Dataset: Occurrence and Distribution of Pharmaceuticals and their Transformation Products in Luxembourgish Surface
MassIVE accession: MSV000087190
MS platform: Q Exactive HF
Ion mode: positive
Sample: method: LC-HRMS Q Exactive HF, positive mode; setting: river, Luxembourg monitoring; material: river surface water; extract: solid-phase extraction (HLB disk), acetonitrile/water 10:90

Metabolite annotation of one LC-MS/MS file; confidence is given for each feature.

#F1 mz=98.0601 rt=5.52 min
55.018 5 C3H3O+ loss of C2H5N
55.055 4 C4H7+ loss of HNCO
56.050 3
68.050 11 C4H6N+ loss of CH2O
69.034 48 C4H5O+ loss of CH3N
70.065 100 C4H8N+ loss of CO
71.069 23
80.050 3
81.034 2
98.060 78 C5H8NO+ (precursor)
Assignment: Ion formula C5H8NO+; adduct and structure open. Estimated probability 1.00.

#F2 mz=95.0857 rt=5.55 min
53.039 5 C4H5+ loss of C3H6
55.055 20 C4H7+ loss of C3H4
62.990 2
65.039 4 C5H5+ loss of C2H6
67.054 75 C5H7+ loss of C2H4
77.039 2
80.062 1
91.054 2
93.070 12
95.086 100 C7H11+ (precursor)
Assignment: Ion formula C7H11+; adduct and structure open. Estimated probability 1.00.

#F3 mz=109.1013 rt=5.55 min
55.054 6 C4H7+ loss of C4H6
67.054 100 C5H7+ loss of C3H6
72.937 12
79.054 13 C6H7+ loss of C2H6
81.034 4
81.070 48 C6H9+ loss of C2H4
90.948 8
91.054 4
94.041 10
109.101 97 C8H13+ (precursor)
Assignment: Ion formula C8H13+; adduct and structure open. Estimated probability 1.00.

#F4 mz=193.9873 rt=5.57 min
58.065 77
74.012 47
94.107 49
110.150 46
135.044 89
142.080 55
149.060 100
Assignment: Unassigned.

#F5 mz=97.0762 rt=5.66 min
54.034 4 C3H4N+ loss of C2H5N
55.018 5
55.054 3
67.054 3
69.034 3
69.045 4
69.070 6
70.065 100 C4H8N+ loss of HCN
79.054 8
97.076 41 C5H9N2+ (precursor)
Assignment: Likely formula C5H8N2 ([M+H]+, ion C5H9N2+). Estimated probability 0.92.
Candidates for C5H8N2 [M+H]+, with the chance of each: pyrrolidine-2-carbonitrile, N#CC1CCCN1, p=0.30; not listed, p=0.70

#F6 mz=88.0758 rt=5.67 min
56.050 2 C3H6N+ loss of CH4O
58.065 3 C3H8N+ loss of CH2O
60.045 2 C2H6NO+ loss of C2H4
60.081 6 C3H10N+ loss of CO
61.011 1
68.050 1
70.065 28 C4H8N+ loss of H2O
71.049 2 C4H7O+ loss of NH3
72.998 4
88.076 100 C4H10NO+ (precursor)
Assignment: Likely formula C4H9NO ([M+H]+, ion C4H10NO+). Estimated probability 0.92.
Candidates for C4H9NO [M+H]+, with the chance of each: 3-iminobutan-2-ol, CC(=N)C(C)O, p=0.07; 4-iminobutan-2-ol, CC(O)CC=N, p=0.07; 4-iminobutan-1-ol, N=CCCCO, p=0.05; not listed, p=0.81

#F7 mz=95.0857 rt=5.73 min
53.039 5 C4H5+ loss of C3H6
55.055 19 C4H7+ loss of C3H4
62.990 1
65.039 4 C5H5+ loss of C2H6
67.054 74 C5H7+ loss of C2H4
77.039 1
80.062 1
91.054 2
93.070 13
95.086 100 C7H11+ (precursor)
Assignment: Ion formula C7H11+; adduct and structure open. Estimated probability 1.00.

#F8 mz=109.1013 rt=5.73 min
55.055 7 C4H7+ loss of C4H6
67.054 90 C5H7+ loss of C3H6
72.937 9
79.054 12 C6H7+ loss of C2H6
81.034 4
81.070 43 C6H9+ loss of C2H4
90.948 8
94.042 10
107.086 4
109.101 100 C8H13+ (precursor)
Assignment: Ion formula C8H13+; adduct and structure open. Estimated probability 1.00.

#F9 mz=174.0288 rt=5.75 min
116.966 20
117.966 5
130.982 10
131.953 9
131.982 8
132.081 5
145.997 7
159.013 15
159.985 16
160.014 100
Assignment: Unknown.

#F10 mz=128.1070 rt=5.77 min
55.055 22 C4H7+ loss of C3H7NO
58.029 8 C2H4NO+ loss of C5H10
72.045 6 C3H6NO+ loss of C4H8
82.065 50 C5H8N+ loss of C2H6O
83.086 56 C6H11+ loss of CH3NO
86.060 5 C4H8NO+ loss of C3H6
100.076 12 C5H10NO+ loss of C2H4
110.060 5
111.080 5 C7H11O+ loss of NH3
128.107 100 C7H14NO+ (precursor)
Assignment: Ion formula C7H14NO+; adduct and structure open. Estimated probability 1.00.

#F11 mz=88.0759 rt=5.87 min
56.050 2 C3H6N+ loss of CH4O
58.065 3 C3H8N+ loss of CH2O
60.045 2 C2H6NO+ loss of C2H4
60.081 6 C3H10N+ loss of CO
61.011 1
70.065 28 C4H8N+ loss of H2O
71.013 1
71.049 2 C4H7O+ loss of NH3
72.998 5
88.076 100 C4H10NO+ (precursor)
Assignment: Likely formula C4H9NO ([M+H]+, ion C4H10NO+). Estimated probability 0.79.
Candidates for C4H9NO [M+H]+, with the chance of each: 2-methylazetidin-2-ol, CC1(O)CCN1, p=0.04; 3-aminobut-3-en-2-ol, C=C(N)C(C)O, p=0.04; 1-imino-2-methylpropan-2-ol, CC(C)(O)C=N, p=0.03; not listed, p=0.89

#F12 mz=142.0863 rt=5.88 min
58.065 6 C3H8N+ loss of C4H4O2
81.070 2 C6H9+ loss of CH3NO2
82.065 5 C5H8N+ loss of C2H4O2
84.044 2 C4H6NO+ loss of C3H6O
95.049 2 C6H7O+ loss of CH5NO
96.081 16 C6H10N+ loss of CH2O2
97.065 9 C6H9O+ loss of CH3NO
124.076 11 C7H10NO+ loss of H2O
125.060 18 C7H9O2+ loss of NH3
142.087 100 C7H12NO2+ (precursor)
Assignment: Ion formula C7H12NO2+; adduct and structure open. Estimated probability 0.99.
